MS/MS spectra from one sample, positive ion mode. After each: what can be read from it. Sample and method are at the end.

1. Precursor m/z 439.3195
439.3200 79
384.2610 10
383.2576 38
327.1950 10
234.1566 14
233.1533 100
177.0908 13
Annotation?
C29H43O3+; most likely C29H42O3 as [M+H]+. No structure assigned. Class: Benzene and substituted derivatives. (p = 0.99). It comes off at 1281 s.
Peaks:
  439.3200 precursor
  383.2576 C25H35O3+
  327.1950 C21H27O3+
  233.1533 C15H21O2+
  177.0908 C11H13O2+
Possible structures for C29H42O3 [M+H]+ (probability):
  bis(3,5-ditert-butyl-4-hydroxyphenyl)methanone, CC(C)(C)c1cc(C(=O)c2cc(C(C)(C)C)c(O)c(C(C)(C)C)c2)cc(C(C)(C)C)c1O: 0.30
  (2,4-ditert-butylphenyl) 3,5-ditert-butyl-4-hydroxybenzoate, CC(C)(C)c1ccc(OC(=O)c2cc(C(C)(C)C)c(O)c(C(C)(C)C)c2)c(C(C)(C)C)c1: 0.22
  bis(2,6-ditert-butyl-4-hydroxyphenyl)methanone, CC(C)(C)c1cc(O)cc(C(C)(C)C)c1C(=O)c1c(C(C)(C)C)cc(O)cc1C(C)(C)C: 0.07
  bis(2,5-ditert-butyl-4-hydroxyphenyl)methanone, CC(C)(C)c1cc(C(=O)c2cc(C(C)(C)C)c(O)cc2C(C)(C)C)c(C(C)(C)C)cc1O: 0.04
  bis(2,3-ditert-butyl-4-hydroxyphenyl)methanone, CC(C)(C)c1c(O)ccc(C(=O)c2ccc(O)c(C(C)(C)C)c2C(C)(C)C)c1C(C)(C)C: 0.04
  other: 0.33

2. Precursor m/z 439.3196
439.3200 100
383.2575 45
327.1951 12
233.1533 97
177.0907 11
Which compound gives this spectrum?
C29H43O3+; most likely C29H42O3 as [M+H]+. No structure assigned. Class: Benzene and substituted derivatives. (p = 0.99). It comes off at 1282 s.
Peaks:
  439.3200 precursor
  383.2575 C25H35O3+
  327.1951 C21H27O3+
  233.1533 C15H21O2+
  177.0907 C11H13O2+
Possible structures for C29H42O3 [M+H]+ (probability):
  bis(3,5-ditert-butyl-4-hydroxyphenyl)methanone, CC(C)(C)c1cc(C(=O)c2cc(C(C)(C)C)c(O)c(C(C)(C)C)c2)cc(C(C)(C)C)c1O: 0.30
  (2,4-ditert-butylphenyl) 3,5-ditert-butyl-4-hydroxybenzoate, CC(C)(C)c1ccc(OC(=O)c2cc(C(C)(C)C)c(O)c(C(C)(C)C)c2)c(C(C)(C)C)c1: 0.22
  bis(2,6-ditert-butyl-4-hydroxyphenyl)methanone, CC(C)(C)c1cc(O)cc(C(C)(C)C)c1C(=O)c1c(C(C)(C)C)cc(O)cc1C(C)(C)C: 0.07
  bis(2,5-ditert-butyl-4-hydroxyphenyl)methanone, CC(C)(C)c1cc(C(=O)c2cc(C(C)(C)C)c(O)cc2C(C)(C)C)c(C(C)(C)C)cc1O: 0.04
  bis(2,3-ditert-butyl-4-hydroxyphenyl)methanone, CC(C)(C)c1c(O)ccc(C(=O)c2ccc(O)c(C(C)(C)C)c2C(C)(C)C)c1C(C)(C)C: 0.04
  other: 0.33

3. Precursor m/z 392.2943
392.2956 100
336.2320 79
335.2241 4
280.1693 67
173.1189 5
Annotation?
C27H38NO+; most likely C27H37NO as [M+H]+. No structure assigned. (p = 0.81). It comes off at 1304 s.
Peaks:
  392.2956 precursor
  336.2320 C23H30NO+
  280.1693 C19H22NO+

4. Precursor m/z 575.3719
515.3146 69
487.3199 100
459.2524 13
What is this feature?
Level 4: C37H51O5+. It comes off at 1322 s.
Peaks:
  515.3146 C34H43O4+
  487.3199 C33H43O3+
  459.2524 C30H35O4+

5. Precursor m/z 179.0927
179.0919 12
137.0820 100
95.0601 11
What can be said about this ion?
Composition C8H11N4O+; not identified further. (p = 1.00). It comes off at 1504 s.
Peaks:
  179.0919 precursor
  137.0820 C6H9N4+
  95.0601 C5H7N2+

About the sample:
Source given for the study: environmental samples
Acquired on: Q Exactive
Study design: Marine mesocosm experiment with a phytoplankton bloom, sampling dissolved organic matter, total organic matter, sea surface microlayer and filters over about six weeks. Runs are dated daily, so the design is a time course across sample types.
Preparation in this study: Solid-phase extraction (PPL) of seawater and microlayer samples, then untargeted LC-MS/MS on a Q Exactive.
Sample metadata: extract: solid-phase extraction (PPL); setting: seaspray mesocosm; material: sea surface microlayer
Title: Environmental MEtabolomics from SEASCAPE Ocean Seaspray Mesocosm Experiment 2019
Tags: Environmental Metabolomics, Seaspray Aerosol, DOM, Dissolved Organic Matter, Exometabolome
